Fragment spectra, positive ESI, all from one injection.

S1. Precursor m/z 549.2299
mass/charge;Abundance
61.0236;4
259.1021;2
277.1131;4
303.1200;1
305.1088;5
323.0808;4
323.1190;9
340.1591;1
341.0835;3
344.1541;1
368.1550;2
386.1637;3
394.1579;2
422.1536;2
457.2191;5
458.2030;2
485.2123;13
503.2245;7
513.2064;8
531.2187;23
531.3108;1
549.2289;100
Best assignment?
Ion C23H28F3N10O3+; neutral C23H27F3N10O3, RDBE 14; structure open. RT 115 s.

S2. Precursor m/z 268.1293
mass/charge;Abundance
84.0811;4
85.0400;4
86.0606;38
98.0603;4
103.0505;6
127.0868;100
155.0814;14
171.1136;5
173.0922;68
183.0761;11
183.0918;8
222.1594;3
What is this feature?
Best ion formula, uncertain: C12H18N3O4+. (p = 0.58). RT 118 s.
Ranked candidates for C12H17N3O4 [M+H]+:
CCCC1NC(=O)N(CC(=O)N2CCCC2=O)C1=O (in silico) (0.16)
none of these (0.84)

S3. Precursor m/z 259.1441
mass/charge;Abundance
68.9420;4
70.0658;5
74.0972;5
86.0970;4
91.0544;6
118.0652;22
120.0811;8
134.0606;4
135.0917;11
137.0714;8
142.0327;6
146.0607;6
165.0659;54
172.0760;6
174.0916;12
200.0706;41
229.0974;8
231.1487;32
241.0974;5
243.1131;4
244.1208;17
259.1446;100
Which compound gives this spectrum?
Fragment formulas: 200.0706 C12H10NO2+, 165.0659 C8H9N2O2+. Composition C15H19N2O2+; not identified further. (p = 0.93). RT 194 s.

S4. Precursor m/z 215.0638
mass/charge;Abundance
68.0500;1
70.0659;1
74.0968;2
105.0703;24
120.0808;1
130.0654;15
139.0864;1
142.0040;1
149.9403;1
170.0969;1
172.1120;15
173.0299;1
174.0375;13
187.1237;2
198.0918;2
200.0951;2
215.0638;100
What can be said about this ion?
Main product ions: 174.0375 C10H8NS+, 130.0654 C9H8N+, 105.0703 C8H9+, 68.0500 C4H6N+. Composition C12H11N2S+; not identified further. (p = 0.98). RT 208 s.

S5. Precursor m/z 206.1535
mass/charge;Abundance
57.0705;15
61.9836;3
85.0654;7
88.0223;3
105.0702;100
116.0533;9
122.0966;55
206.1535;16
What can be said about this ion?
Ion C13H20NO+, likely [M+H]+ of C13H19NO; structure open. Class: Fatty Acyls. (p = 0.98). RT 209 s.
Ranked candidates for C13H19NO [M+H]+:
N-(2-phenylethyl)pentanamide, CCCCC(=O)NCCc1ccccc1 (0.19)
3-methyl-n-(2-phenylethyl)butanamide, CC(C)CC(=O)NCCc1ccccc1 (0.19)
2-Methylbutyric acid 2-phenylethylamide, CCC(C)C(=O)NCCc1ccccc1 (0.03)
none of these (0.59)

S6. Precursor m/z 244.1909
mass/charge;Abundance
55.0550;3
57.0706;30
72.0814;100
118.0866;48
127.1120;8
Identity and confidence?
Ion C13H26NO3+, likely [M+H]+ of C13H25NO3; structure open. (p = 1.00). RT 240 s.
Ranked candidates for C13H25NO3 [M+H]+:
2-(octanoylamino)pentanoic acid, CCCCCCCC(=O)NC(CCC)C(=O)O (0.43)
Val-C8:0, CCCCCCCC(=O)NC(C(=O)O)C(C)C (0.11)
none of these (0.46)

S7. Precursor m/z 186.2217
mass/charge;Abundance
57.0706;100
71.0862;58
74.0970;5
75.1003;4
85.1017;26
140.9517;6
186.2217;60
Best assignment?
Assigned ions: 71.0862 C5H11+, 57.0706 C4H9+. Composition C12H28N+; not identified further. (p = 1.00). RT 249 s.

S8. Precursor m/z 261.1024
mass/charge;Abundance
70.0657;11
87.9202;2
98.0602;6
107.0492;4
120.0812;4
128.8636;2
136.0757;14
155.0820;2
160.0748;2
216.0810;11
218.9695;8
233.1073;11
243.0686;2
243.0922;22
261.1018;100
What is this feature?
Assigned ions: 243.0922 C17H11N2+, 233.1073 C16H13N2+, 216.0810 C16H10N+, 107.0492 C7H7O+. Ion C17H13N2O+, likely [M+H]+ of C17H12N2O; structure open. (p = 0.78). RT 270 s.
Ranked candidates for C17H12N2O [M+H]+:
3-(1H-indol-3-ylmethylidene)-1H-indol-2-one, O=C1Nc2ccccc2C1=Cc1c[nH]c2ccccc12 (0.19)
3-(1H-indol-6-ylmethylidene)-1H-indol-2-one, O=C1Nc2ccccc2C1=Cc1ccc2cc[nH]c2c1 (0.10)
3-(1H-indol-3-yl)-1H-indole-2-carbaldehyde, O=Cc1[nH]c2ccccc2c1-c1c[nH]c2ccccc12 (0.08)
3-(1H-indol-5-ylmethylidene)-1H-indol-2-one, O=C1Nc2ccccc2C1=Cc1ccc2[nH]ccc2c1 (0.04)
3-(1H-indol-4-ylmethylidene)-1H-indol-2-one, O=C1Nc2ccccc2C1=Cc1cccc2[nH]ccc12 (0.04)
none of these (0.55)

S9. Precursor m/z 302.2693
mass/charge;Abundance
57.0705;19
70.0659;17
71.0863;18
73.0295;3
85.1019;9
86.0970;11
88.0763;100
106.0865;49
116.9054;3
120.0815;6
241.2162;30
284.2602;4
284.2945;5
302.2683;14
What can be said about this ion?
Main product ions: 241.2162 C15H29O2+, 106.0865 C4H12NO2+, 88.0763 C4H10NO+, 57.0705 C4H9+. Ion C17H36NO3+, likely [M+H]+ of C17H35NO3; structure open. Class: Fatty Acyls. (p = 0.96). RT 287 s.
Ranked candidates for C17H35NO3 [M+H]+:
N,N-bis(2-hydroxyethyl)tridecanamide, CCCCCCCCCCCCC(=O)N(CCO)CCO (0.16)
none of these (0.84)

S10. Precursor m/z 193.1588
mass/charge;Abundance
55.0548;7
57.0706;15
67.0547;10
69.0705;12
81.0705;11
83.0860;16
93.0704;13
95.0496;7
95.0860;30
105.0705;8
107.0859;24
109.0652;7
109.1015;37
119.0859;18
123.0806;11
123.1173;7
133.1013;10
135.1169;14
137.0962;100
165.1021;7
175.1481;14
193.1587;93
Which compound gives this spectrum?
Main product ions: 137.0962 C9H13O+, 109.1015 C8H13+. Ion C13H21O+, likely [M+H]+ of C13H20O; structure open. (p = 0.80). RT 298 s.
Ranked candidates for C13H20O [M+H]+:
beta-ionone, CC(=O)C=CC1=C(C)CCCC1(C)C (0.29)
2-methyl-3-(2,6,6-trimethylcyclohex-2-en-1-yl)prop-2-enal, CC(C=O)=CC1C(C)=CCCC1(C)C (0.04)
3a,6-dimethyl-6a-propan-2-yl-3,4-dihydro-1H-pentalen-2-one, CC1=CCC2(C)CC(=O)CC12C(C)C (0.04)
CC(C)=C1CCC2(C)CC(=O)CC12C (0.03)
none of these (0.60)

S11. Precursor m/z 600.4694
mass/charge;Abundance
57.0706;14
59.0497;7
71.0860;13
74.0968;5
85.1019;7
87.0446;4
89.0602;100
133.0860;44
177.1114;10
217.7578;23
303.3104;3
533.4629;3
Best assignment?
Composition C30H66NO10+; not identified further. (p = 1.00). RT 317 s.

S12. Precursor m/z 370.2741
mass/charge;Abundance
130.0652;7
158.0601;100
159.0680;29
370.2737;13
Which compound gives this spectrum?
Peaks explained: 158.0601 C10H8NO+, 130.0652 C9H8N+. Best formula C24H35NO2 as [M+H]+; not identified further. RT 320 s.

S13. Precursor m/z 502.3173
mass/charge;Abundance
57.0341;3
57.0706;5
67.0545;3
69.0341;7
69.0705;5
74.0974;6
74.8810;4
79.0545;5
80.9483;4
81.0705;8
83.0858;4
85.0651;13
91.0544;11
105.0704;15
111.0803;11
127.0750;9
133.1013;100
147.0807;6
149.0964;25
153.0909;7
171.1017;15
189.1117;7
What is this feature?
Composition C29H44NO6+; not identified further. (p = 1.00). RT 321 s.

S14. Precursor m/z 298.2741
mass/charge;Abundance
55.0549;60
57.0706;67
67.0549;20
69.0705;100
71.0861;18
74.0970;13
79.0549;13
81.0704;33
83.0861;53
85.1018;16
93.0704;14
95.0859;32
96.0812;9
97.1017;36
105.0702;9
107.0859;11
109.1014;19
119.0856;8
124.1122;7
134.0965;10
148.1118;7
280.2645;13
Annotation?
Assigned ions: 83.0861 C6H11+, 69.0705 C5H9+, 57.0706 C4H9+, 55.0549 C4H7+. Composition C18H36NO2+; not identified further. (p = 1.00). RT 322 s.

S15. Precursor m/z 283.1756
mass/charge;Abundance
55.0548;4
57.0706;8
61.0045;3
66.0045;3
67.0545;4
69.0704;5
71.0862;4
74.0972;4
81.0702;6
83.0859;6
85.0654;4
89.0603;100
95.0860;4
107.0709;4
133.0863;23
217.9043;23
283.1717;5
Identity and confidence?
Composition C12H27O7+; not identified further. Class: Organooxygen compounds. May be an in-source fragment. (p = 1.00). RT 326 s.

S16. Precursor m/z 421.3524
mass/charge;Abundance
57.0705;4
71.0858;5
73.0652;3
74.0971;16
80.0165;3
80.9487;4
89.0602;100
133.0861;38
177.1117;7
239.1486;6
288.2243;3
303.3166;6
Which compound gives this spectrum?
Ion C23H49O6+, likely [M+H]+ of C23H48O6; structure open. Class: Organooxygen compounds. (p = 0.93). RT 327 s.
Ranked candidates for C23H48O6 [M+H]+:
2-[2-[2-[2-(2-tridecoxyethoxy)ethoxy]ethoxy]ethoxy]ethanol, CCCCCCCCCCCCCOCCOCCOCCOCCOCCO (0.48)
none of these (0.52)

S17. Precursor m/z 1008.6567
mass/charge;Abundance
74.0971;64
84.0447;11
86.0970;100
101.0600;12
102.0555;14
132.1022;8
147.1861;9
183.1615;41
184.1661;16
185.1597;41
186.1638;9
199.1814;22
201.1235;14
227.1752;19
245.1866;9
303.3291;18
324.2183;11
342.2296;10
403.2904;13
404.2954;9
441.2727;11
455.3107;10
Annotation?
Composition C51H90N7O13+; not identified further. Another ion of the same compound would help confirm this. (p = 0.90). RT 328 s.

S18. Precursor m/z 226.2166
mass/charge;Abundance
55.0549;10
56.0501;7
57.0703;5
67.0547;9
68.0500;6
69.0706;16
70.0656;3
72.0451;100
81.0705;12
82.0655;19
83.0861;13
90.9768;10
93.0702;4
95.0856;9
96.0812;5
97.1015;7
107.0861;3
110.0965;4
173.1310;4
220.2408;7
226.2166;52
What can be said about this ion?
Main product ions: 83.0861 C6H11+, 82.0655 C5H8N+, 72.0451 C3H6NO+, 69.0706 C5H9+. Ion C14H28NO+, likely [M+H]+ of C14H27NO; structure open. (p = 0.94). RT 330 s.
Ranked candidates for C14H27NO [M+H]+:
CCCCCCCCCCCC=CC=NO (in silico) (0.21)
none of these (0.79)

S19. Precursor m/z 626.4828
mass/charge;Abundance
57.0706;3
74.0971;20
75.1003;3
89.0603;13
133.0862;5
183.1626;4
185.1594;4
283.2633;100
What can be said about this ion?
Ion C32H68NO10+, likely [M+NH4]+ of C32H64O10; structure open. (p = 0.92). RT 337 s.
Ranked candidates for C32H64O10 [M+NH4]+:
CCCCCCCCCCCCCCCC(=O)OCCOCCOCCOCCOCCOCCOCCOCCO (0.46)
none of these (0.54)

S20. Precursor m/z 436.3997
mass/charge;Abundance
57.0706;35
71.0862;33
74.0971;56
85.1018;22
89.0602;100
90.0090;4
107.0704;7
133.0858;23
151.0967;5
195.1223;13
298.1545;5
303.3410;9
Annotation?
Main product ions: 195.1223 C8H19O5+, 85.1018 C6H13+, 71.0862 C5H11+, 57.0706 C4H9+. Composition C24H54NO5+; not identified further. (p = 0.99). RT 348 s.

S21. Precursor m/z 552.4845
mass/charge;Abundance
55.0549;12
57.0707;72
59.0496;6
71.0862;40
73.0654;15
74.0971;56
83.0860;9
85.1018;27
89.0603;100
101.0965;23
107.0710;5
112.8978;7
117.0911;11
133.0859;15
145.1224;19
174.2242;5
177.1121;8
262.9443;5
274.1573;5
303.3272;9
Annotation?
Composition C30H66NO7+; not identified further. (p = 0.95). RT 361 s.

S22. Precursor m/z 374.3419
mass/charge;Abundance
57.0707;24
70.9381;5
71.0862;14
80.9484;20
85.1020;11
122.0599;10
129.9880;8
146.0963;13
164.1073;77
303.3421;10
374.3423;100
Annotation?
Fragments: 164.1073 C10H14NO+, 146.0963 C10H12N+, 122.0599 C7H8NO+, 85.1020 C6H13+, 71.0862 C5H11+, 57.0707 C4H9+. Ion C25H44NO+, likely [M+H]+ of C25H43NO; structure open. (p = 0.91). RT 362 s.

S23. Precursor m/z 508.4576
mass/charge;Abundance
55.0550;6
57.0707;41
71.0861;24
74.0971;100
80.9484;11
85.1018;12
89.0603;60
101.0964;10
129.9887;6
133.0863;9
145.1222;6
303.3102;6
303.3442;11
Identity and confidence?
Composition C28H62NO6+; not identified further. (p = 0.97). RT 363 s.

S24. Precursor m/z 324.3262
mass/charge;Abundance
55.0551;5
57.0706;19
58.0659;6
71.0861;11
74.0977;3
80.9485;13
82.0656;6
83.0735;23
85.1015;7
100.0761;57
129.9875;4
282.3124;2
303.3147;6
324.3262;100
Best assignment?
Composition C21H42NO+; not identified further. (p = 1.00). RT 363 s.

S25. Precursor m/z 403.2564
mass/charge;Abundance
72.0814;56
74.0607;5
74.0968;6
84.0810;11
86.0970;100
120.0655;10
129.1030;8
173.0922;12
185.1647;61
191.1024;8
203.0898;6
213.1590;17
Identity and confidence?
Ion C18H35N4O6+, likely [M+H]+ of C18H34N4O6; structure open. (p = 0.94). RT 532 s.

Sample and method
Organism or sample type: Bacillus subtilis
Sample: treatment: sulfamethoxazole
Project: ChemProp2-Xenobiotic Metabolism
Accession: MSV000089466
